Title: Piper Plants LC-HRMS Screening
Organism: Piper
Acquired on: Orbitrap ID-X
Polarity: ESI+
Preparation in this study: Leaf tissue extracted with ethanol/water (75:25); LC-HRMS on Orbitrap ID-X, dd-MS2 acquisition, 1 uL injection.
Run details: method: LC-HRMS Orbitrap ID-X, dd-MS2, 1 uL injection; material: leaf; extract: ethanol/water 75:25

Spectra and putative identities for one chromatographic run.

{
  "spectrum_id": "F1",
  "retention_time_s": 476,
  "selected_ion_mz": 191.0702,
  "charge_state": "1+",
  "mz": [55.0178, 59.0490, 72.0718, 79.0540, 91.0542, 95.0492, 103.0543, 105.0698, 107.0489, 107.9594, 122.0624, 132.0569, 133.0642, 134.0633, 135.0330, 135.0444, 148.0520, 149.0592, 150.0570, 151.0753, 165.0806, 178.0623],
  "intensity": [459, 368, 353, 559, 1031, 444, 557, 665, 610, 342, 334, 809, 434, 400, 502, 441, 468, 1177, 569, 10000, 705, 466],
  "label": ["C3H3O+", "", "", "C6H7+", "C7H7+", "C6H7O+", "C8H7+", "C8H9+", "C7H7O+", "", "", "", "C9H9O+", "", "", "C8H7O2+", "", "C9H9O2+", "", "", "", ""]
}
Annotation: Ion formula C11H11O3+; adduct and structure open.

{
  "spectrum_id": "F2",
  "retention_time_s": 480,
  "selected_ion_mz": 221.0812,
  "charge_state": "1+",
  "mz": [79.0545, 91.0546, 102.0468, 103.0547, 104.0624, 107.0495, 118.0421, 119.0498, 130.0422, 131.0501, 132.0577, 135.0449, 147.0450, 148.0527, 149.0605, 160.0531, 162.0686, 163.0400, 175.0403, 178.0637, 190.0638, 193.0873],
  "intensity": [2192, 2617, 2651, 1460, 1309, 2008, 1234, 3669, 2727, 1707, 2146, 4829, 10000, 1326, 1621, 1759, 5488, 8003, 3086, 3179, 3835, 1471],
  "label": ["C6H7+", "C7H7+", "C8H6+•", "C8H7+", "C8H8+•", "C7H7O+", "C8H6O+•", "C8H7O+", "", "", "C9H8O+•", "C8H7O2+", "", "", "C9H9O2+", "", "", "", "", "", "", ""]
}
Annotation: Formula only (level 4): ion C12H13O4+; adduct uncertain.

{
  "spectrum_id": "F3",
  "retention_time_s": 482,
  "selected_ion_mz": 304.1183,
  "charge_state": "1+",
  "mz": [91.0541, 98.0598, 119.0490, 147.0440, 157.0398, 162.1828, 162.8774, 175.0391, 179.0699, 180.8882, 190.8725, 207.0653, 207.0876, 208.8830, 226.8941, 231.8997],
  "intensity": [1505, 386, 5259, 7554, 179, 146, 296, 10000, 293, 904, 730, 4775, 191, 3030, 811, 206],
  "label": ["C7H7+", "", "C8H7O+", "C9H7O2+", "", "", "", "C10H7O3+", "", "", "", "C11H11O4+", "", "", "", ""]
}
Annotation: Ion formula C16H18NO5+; adduct and structure open. Class: Cinnamic acids and derivatives.

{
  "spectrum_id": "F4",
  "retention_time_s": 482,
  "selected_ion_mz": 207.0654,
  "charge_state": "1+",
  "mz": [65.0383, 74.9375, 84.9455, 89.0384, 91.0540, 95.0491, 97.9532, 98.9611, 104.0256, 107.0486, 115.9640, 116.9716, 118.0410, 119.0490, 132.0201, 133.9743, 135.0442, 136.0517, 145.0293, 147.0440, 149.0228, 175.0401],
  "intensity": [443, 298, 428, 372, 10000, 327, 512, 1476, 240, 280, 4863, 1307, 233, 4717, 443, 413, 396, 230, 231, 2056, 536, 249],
  "label": ["C5H5+", "", "", "", "C7H7+", "", "", "", "", "", "", "", "", "C8H7O+", "", "", "", "", "", "C9H7O2+", "C8H5O3+", ""]
}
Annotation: Ion formula C11H11O4+; adduct and structure open.
Ranked candidates: Sinapic acid, COc1cc(C=CC(=O)O)cc(OC)c1O as [M+H-H2O]+: 30%; 3-(4-hydroxy-3,5-dimethoxyphenyl)prop-2-ynal, COc1cc(C#CC=O)cc(OC)c1O as [M+H]+: 6%; something else: 64%

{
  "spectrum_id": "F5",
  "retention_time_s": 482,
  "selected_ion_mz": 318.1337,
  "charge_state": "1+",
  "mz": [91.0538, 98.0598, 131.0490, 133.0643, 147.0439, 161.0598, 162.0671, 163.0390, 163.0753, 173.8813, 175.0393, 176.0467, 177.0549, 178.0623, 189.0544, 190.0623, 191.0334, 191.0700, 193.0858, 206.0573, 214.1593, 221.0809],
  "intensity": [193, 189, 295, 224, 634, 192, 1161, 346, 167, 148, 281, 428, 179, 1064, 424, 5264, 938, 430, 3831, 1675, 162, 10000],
  "label": ["", "C5H8NO+ (*N1CCC=CC1=O)", "", "C9H9O+", "C9H7O2+ coumaroyl acylium", "C10H9O2+", "C10H10O2+•", "C9H7O3+ caffeoyl acylium", "C10H11O2+", "", "C10H7O3+", "", "C10H9O3+ feruloyl acylium", "C10H10O3+•", "C11H9O3+", "C11H10O3+•", "C10H7O4+", "C11H11O3+", "C11H13O3+ (*C=Cc1cc(OC)c(OC)c(OC)c1)", "C11H10O4+•", "", "C12H13O4+ (*C(=O)C=Cc1cc(OC)c(OC)c(OC)c1)"]
}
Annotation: Level 2: Piperlongumine | C17H19NO5 | [M+H]+ | c1(OC)c(OC)cc(C=CC(=O)N2CCC=CC2=O)cc1OC. Compound class: Phenylpropanoids and polyketides > Cinnamic acids and derivatives.

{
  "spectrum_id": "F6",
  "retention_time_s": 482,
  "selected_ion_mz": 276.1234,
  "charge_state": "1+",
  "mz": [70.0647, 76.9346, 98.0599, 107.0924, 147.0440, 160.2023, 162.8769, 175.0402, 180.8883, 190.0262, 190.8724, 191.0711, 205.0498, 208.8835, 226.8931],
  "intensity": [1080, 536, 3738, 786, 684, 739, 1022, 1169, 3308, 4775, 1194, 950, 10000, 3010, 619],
  "label": ["C4H8N+", "", "C5H8NO+", "", "C9H7O2+", "", "", "", "", "C10H6O4+•", "", "", "C11H9O4+", "", ""]
}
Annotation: Likely formula C15H17NO4 ([M+H]+, ion C15H18NO4+).
Ranked candidates for C15H17NO4 [M+H]+: COc1cc2c(cc1C=CC(=O)N1CCCC1)OCO2: 20%; COc1cc(C=CC(=O)N2CCCC2)cc2c1OCO2: 5%; something else: 75%

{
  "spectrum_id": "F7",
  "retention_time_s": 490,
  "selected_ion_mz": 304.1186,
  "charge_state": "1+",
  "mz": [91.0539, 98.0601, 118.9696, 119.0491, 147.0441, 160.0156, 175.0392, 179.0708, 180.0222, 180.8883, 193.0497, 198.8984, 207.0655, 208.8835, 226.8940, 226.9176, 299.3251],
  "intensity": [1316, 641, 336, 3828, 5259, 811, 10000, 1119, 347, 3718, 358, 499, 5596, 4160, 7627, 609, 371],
  "label": ["C7H7+", "C5H8NO+", "", "C8H7O+", "C9H7O2+", "", "C10H7O3+", "C10H11O3+", "", "", "", "", "C11H11O4+", "", "", "", ""]
}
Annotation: Ion formula C16H18NO5+; adduct and structure open. Class: Cinnamic acids and derivatives.

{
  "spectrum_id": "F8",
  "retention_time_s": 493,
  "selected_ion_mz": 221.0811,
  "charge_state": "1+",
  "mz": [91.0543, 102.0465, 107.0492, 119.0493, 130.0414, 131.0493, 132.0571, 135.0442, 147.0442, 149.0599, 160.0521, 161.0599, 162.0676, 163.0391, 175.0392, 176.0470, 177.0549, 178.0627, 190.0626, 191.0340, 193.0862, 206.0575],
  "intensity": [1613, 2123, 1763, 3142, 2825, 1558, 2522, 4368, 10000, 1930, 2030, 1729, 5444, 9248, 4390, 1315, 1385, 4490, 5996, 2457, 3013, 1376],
  "label": ["C7H7+", "C8H6+•", "C7H7O+", "C8H7O+", "C9H6O+•", "C9H7O+", "C9H8O+•", "C8H7O2+", "C9H7O2+", "C9H9O2+", "C10H8O2+•", "C10H9O2+", "C10H10O2+•", "C9H7O3+", "C10H7O3+", "C10H8O3+•", "C10H9O3+", "C10H10O3+•", "C11H10O3+•", "C10H7O4+", "C11H13O3+", "C11H10O4+•"]
}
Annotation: Ion formula C12H13O4+; adduct and structure open. Class: Cinnamic acids and derivatives. Possibly formed in the source.

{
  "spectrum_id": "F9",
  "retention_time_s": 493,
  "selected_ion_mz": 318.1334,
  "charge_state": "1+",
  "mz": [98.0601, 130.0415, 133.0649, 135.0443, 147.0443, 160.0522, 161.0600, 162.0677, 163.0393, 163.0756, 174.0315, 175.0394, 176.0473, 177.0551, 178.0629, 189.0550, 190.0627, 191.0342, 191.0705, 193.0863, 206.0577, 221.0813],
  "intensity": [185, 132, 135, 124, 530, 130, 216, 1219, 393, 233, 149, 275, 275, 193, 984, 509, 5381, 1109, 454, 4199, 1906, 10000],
  "label": ["C5H8NO+ (*N1CCC=CC1=O)", "", "C9H9O+", "C8H7O2+", "C9H7O2+ coumaroyl acylium", "", "C10H9O2+", "C10H10O2+•", "C9H7O3+ caffeoyl acylium", "C10H11O2+", "", "C10H7O3+", "", "C10H9O3+ feruloyl acylium", "", "C11H9O3+", "C11H10O3+•", "C10H7O4+", "C11H11O3+", "C11H13O3+ (*C=Cc1cc(OC)c(OC)c(OC)c1)", "C11H10O4+•", "C12H13O4+ (*C(=O)C=Cc1cc(OC)c(OC)c(OC)c1)"]
}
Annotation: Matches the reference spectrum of Piperlongumine. Formula C17H19NO5, ion [M+H]+, structure COc1cc(C=CC(=O)N2CCC=CC2=O)cc(OC)c1OC.

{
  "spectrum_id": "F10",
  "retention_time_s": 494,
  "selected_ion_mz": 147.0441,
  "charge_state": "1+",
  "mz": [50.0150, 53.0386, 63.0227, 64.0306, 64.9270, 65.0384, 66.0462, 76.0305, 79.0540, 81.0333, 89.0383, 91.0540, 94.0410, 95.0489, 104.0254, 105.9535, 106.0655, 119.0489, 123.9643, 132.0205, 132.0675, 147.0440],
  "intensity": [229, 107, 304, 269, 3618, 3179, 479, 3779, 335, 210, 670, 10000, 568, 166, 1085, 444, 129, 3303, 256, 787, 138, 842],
  "label": ["", "", "", "", "", "C5H5+", "", "C6H4+•", "", "", "C7H5+", "C7H7+", "", "", "C7H4O+•", "", "", "C8H7O+", "", "", "", "C9H7O2+ (precursor)"]
}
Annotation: Ion formula C9H7O2+; adduct and structure open. May be an in-source fragment of F8.

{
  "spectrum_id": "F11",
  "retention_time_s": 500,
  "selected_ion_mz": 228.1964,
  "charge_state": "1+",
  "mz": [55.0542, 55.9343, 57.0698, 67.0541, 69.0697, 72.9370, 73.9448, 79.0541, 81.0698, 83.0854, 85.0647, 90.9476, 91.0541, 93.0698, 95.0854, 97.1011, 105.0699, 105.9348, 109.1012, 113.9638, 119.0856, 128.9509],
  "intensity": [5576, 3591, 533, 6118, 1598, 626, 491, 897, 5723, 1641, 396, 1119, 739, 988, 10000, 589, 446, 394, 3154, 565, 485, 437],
  "label": ["C4H7+", "", "C4H9+", "C5H7+", "C5H9+", "", "", "C6H7+", "C6H9+", "C6H11+", "", "", "C7H7+", "C7H9+", "C7H11+", "C7H13+", "C8H9+", "", "C8H13+", "", "C9H11+", ""]
}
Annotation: Ion formula C13H26NO2+; adduct and structure open.

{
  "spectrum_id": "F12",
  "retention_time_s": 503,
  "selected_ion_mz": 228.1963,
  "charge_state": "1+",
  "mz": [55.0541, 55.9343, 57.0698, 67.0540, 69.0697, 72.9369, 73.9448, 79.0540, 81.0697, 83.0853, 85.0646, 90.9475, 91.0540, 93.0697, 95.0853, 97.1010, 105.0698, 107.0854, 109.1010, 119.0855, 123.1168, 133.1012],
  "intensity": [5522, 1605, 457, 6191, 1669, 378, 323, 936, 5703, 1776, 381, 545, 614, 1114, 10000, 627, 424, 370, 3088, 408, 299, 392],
  "label": ["C4H7+", "", "C4H9+", "C5H7+", "C5H9+", "", "", "C6H7+", "C6H9+", "C6H11+", "", "", "C7H7+", "C7H9+", "C7H11+", "C7H13+", "C8H9+", "", "C8H13+", "C9H11+", "", ""]
}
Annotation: Ion formula C13H26NO2+; adduct and structure open.

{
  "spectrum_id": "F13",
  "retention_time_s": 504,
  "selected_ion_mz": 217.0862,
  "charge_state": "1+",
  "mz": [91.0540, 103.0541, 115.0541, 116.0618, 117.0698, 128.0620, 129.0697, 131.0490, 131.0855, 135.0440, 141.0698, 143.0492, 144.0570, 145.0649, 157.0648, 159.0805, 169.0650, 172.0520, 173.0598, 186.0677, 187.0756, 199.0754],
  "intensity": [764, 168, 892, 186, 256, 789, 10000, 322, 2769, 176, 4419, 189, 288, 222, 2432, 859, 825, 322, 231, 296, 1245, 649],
  "label": ["C7H7+", "", "C9H7+", "", "", "", "C10H9+", "", "C10H11+", "", "C11H9+", "", "", "", "C11H9O+", "C11H11O+", "C12H9O+", "", "", "", "C12H11O2+", "C13H11O2+"]
}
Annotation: Ion formula C13H13O3+; adduct and structure open.
Ranked candidates for C13H14O4 [M+H-H2O]+: OCC1C(CO)C2c3cc4c(cc3C12)OCO4: 10%; C=C1COCC1C(O)c1ccc2c(c1)OCO2: 7%; C=C1COC(c2ccc3c(c2)OCO3)C1CO: 6%; OC1c2cc3c(cc2CC2COCC21)OCO3 (in silico): 4%; something else: 73%

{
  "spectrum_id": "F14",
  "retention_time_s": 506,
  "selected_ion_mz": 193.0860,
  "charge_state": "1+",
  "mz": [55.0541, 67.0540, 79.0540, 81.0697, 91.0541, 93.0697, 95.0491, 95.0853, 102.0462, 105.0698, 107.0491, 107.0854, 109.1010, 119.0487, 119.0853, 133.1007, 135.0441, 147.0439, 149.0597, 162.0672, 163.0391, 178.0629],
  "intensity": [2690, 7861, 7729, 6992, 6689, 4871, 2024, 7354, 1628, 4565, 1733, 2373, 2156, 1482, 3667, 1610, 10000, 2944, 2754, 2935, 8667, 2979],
  "label": ["C4H7+", "C5H7+", "C6H7+", "C6H9+", "C7H7+", "C7H9+", "C6H7O+", "C7H11+", "C8H6+•", "C8H9+", "C7H7O+", "C8H11+", "C8H13+", "C8H7O+", "C9H11+", "", "C8H7O2+", "C9H7O2+", "C9H9O2+", "C10H10O2+•", "C9H7O3+", "C10H10O3+•"]
}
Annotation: Ion formula C11H13O3+; adduct and structure open.

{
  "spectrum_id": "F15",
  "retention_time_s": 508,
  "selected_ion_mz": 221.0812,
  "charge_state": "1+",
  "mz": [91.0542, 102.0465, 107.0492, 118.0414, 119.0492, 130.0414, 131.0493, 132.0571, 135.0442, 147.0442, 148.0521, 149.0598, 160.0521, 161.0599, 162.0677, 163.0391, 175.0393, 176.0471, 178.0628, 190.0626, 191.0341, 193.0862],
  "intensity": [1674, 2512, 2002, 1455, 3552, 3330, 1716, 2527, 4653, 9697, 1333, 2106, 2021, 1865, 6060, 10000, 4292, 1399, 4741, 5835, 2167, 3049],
  "label": ["C7H7+", "C8H6+•", "C7H7O+", "C8H6O+•", "C8H7O+", "C9H6O+•", "C9H7O+", "C9H8O+•", "C8H7O2+", "C9H7O2+", "C9H8O2+•", "C9H9O2+", "C10H8O2+•", "C10H9O2+", "C10H10O2+•", "C9H7O3+", "C10H7O3+", "C10H8O3+•", "C10H10O3+•", "C11H10O3+•", "C10H7O4+", "C11H13O3+"]
}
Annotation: Ion formula C12H13O4+; adduct and structure open.

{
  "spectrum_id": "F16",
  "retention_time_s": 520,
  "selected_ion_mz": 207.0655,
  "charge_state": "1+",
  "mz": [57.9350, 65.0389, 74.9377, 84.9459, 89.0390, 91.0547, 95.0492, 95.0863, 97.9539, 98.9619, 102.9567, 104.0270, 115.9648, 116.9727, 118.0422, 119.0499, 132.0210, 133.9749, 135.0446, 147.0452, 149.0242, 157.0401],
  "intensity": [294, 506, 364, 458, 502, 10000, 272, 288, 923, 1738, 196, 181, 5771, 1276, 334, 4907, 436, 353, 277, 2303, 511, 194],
  "label": ["", "C5H5+", "", "", "C7H5+", "C7H7+", "", "", "", "", "", "", "", "", "", "C8H7O+", "", "", "", "", "", ""]
}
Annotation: Ion formula C11H11O4+; adduct and structure open.
Ranked candidates: Sinapic acid, COc1cc(C=CC(=O)O)cc(OC)c1O as [M+H-H2O]+: 30%; 3-(4-hydroxy-3,5-dimethoxyphenyl)prop-2-ynal, COc1cc(C#CC=O)cc(OC)c1O as [M+H]+: 6%; something else: 64%

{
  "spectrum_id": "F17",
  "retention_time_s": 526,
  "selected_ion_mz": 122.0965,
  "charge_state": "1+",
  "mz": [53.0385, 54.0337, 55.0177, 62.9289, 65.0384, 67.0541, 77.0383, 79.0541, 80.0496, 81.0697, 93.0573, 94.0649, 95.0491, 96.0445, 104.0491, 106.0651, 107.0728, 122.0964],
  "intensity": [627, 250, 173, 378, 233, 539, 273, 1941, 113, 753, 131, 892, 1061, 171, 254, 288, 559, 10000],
  "label": ["C4H5+", "C3H4N+", "", "", "C5H5+", "C5H7+", "C6H5+", "C6H7+", "C5H6N+", "C6H9+", "", "C6H8N+", "", "", "", "C7H8N+", "C7H9N+•", "C8H12N+ (precursor)"]
}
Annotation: Ion formula C8H12N+; adduct and structure open.

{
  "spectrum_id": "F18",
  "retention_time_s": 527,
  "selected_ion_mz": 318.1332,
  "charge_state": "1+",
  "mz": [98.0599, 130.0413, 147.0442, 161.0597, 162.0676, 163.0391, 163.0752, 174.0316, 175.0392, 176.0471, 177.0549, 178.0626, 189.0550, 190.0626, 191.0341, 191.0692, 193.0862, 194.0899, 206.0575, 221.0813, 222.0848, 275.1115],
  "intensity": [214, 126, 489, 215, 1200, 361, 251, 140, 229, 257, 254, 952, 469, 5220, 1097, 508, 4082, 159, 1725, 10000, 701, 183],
  "label": ["C5H8NO+ (*N1CCC=CC1=O)", "", "C9H7O2+ coumaroyl acylium", "C10H9O2+", "C10H10O2+•", "C9H7O3+ caffeoyl acylium", "C10H11O2+", "", "C10H7O3+", "", "C10H9O3+ feruloyl acylium", "", "C11H9O3+", "C11H10O3+•", "C10H7O4+", "C11H11O3+", "C11H13O3+ (*C=Cc1cc(OC)c(OC)c(OC)c1)", "", "C11H10O4+•", "C12H13O4+ (*C(=O)C=Cc1cc(OC)c(OC)c(OC)c1)", "", ""]
}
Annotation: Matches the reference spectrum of Piperlongumine. Formula C17H19NO5, ion [M+H]+, structure COc1cc(C=CC(=O)N2CCC=CC2=O)cc(OC)c1OC. Belongs to Phenylpropanoids and polyketides / Cinnamic acids and derivatives.

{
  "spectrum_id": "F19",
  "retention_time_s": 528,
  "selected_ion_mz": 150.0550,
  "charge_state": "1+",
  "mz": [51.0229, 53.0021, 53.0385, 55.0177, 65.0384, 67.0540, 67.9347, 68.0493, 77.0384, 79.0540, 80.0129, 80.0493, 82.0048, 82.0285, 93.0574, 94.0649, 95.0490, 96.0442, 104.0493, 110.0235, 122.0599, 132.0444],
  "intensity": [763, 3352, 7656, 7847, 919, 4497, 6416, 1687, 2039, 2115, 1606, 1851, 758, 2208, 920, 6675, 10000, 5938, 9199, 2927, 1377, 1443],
  "label": ["C4H3+", "C3HO+", "C4H5+", "C3H3O+", "C5H5+", "C5H7+", "", "C4H6N+", "C6H5+", "C6H7+", "C4H2NO+", "C5H6N+", "", "C4H4NO+", "", "C6H8N+", "C6H7O+", "C5H6NO+", "C7H6N+", "C5H4NO2+", "C7H8NO+", "C8H6NO+"]
}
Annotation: Ion formula C8H8NO2+; adduct and structure open.

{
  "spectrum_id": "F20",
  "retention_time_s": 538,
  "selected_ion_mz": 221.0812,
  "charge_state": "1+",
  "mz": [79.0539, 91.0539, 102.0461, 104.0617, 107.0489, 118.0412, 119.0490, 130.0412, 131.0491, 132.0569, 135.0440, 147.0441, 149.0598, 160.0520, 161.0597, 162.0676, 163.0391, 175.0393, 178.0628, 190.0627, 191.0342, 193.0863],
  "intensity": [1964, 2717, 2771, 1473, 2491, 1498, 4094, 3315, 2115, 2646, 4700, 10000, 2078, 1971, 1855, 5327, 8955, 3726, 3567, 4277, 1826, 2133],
  "label": ["C6H7+", "C7H7+", "C8H6+•", "C8H8+•", "C7H7O+", "C8H6O+•", "C8H7O+", "C9H6O+•", "C9H7O+", "C9H8O+•", "C8H7O2+", "C9H7O2+", "C9H9O2+", "C10H8O2+•", "C10H9O2+", "C10H10O2+•", "C9H7O3+", "C10H7O3+", "C10H10O3+•", "C11H10O3+•", "C10H7O4+", "C11H13O3+"]
}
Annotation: Ion formula C12H13O4+; adduct and structure open. Class: Cinnamic acids and derivatives. Possibly formed in the source.

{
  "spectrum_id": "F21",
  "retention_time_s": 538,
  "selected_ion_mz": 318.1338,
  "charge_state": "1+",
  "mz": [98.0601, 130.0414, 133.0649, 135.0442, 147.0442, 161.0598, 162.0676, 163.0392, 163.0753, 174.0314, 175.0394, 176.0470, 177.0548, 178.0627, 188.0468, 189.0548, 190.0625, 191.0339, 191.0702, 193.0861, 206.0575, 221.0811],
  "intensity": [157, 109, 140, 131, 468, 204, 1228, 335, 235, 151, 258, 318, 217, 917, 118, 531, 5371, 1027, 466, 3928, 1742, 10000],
  "label": ["C5H8NO+ (*N1CCC=CC1=O)", "", "C9H9O+", "C8H7O2+", "C9H7O2+ coumaroyl acylium", "C10H9O2+", "C10H10O2+•", "C9H7O3+ caffeoyl acylium", "C10H11O2+", "", "C10H7O3+", "", "C10H9O3+ feruloyl acylium", "", "", "C11H9O3+", "C11H10O3+•", "C10H7O4+", "C11H11O3+", "C11H13O3+ (*C=Cc1cc(OC)c(OC)c(OC)c1)", "C11H10O4+•", "C12H13O4+ (*C(=O)C=Cc1cc(OC)c(OC)c(OC)c1)"]
}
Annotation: [M+H]+, C17H19NO5, COc1cc(C=CC(=O)N2CCC=CC2=O)cc(OC)c1OC, Piperlongumine [level 2]

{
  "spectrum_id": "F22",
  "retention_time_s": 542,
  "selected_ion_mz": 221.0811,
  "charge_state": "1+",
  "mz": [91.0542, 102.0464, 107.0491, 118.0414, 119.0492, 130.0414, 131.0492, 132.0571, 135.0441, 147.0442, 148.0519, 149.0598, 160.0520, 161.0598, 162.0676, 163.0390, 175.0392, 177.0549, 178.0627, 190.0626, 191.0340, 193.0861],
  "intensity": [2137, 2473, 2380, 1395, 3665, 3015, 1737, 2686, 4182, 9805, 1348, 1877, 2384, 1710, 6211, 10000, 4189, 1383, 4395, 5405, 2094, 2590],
  "label": ["C7H7+", "C8H6+•", "C7H7O+", "C8H6O+•", "C8H7O+", "C9H6O+•", "C9H7O+", "C9H8O+•", "C8H7O2+", "C9H7O2+", "C9H8O2+•", "C9H9O2+", "C10H8O2+•", "C10H9O2+", "C10H10O2+•", "C9H7O3+", "C10H7O3+", "C10H9O3+", "C10H10O3+•", "C11H10O3+•", "C10H7O4+", "C11H13O3+"]
}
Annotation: Ion formula C12H13O4+; adduct and structure open. Class: Cinnamic acids and derivatives. Possibly formed in the source.

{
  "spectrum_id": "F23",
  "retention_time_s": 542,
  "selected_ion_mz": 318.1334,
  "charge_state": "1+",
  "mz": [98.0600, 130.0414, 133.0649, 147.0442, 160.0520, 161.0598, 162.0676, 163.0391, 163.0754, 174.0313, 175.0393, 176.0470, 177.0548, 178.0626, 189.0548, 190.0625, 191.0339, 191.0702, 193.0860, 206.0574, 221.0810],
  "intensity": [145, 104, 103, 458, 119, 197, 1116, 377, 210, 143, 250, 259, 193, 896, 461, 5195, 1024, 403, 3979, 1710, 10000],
  "label": ["C5H8NO+ (*N1CCC=CC1=O)", "", "C9H9O+", "C9H7O2+ coumaroyl acylium", "", "C10H9O2+", "C10H10O2+•", "C9H7O3+ caffeoyl acylium", "C10H11O2+", "", "C10H7O3+", "", "C10H9O3+ feruloyl acylium", "", "C11H9O3+", "C11H10O3+•", "C10H7O4+", "C11H11O3+", "C11H13O3+ (*C=Cc1cc(OC)c(OC)c(OC)c1)", "C11H10O4+•", "C12H13O4+ (*C(=O)C=Cc1cc(OC)c(OC)c(OC)c1)"]
}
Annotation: Level 2: Piperlongumine | C17H19NO5 | [M+H]+ | COc1cc(C=CC(=O)N2CCC=CC2=O)cc(OC)c1OC. Compound class: Phenylpropanoids and polyketides / Cinnamic acids and derivatives.

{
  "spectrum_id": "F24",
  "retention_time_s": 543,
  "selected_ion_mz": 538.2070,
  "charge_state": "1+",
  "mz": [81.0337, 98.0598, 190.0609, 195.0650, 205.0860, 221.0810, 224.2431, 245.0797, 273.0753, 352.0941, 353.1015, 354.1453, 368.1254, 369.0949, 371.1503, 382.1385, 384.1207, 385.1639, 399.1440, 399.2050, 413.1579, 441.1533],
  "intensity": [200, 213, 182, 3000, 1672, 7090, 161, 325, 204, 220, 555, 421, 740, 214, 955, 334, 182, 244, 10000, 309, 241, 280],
  "label": ["", "", "", "C10H11O4+", "C12H13O3+", "C12H13O4+", "", "", "", "", "C20H17O6+", "", "", "", "", "", "", "", "C22H23O7+", "", "", ""]
}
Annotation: Ion formula C29H32NO9+; adduct and structure open.

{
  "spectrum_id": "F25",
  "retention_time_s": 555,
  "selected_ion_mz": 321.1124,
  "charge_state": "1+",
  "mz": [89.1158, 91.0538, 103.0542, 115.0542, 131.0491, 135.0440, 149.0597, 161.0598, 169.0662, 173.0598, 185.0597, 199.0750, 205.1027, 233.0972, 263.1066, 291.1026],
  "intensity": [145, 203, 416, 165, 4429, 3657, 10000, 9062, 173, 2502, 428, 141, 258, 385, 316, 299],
  "label": ["", "", "C8H7+", "", "C9H7O+", "C8H7O2+", "C9H9O2+", "C10H9O2+", "", "C11H9O2+", "C12H9O2+", "", "", "", "", ""]
}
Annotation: Ion formula C20H17O4+; adduct and structure open.
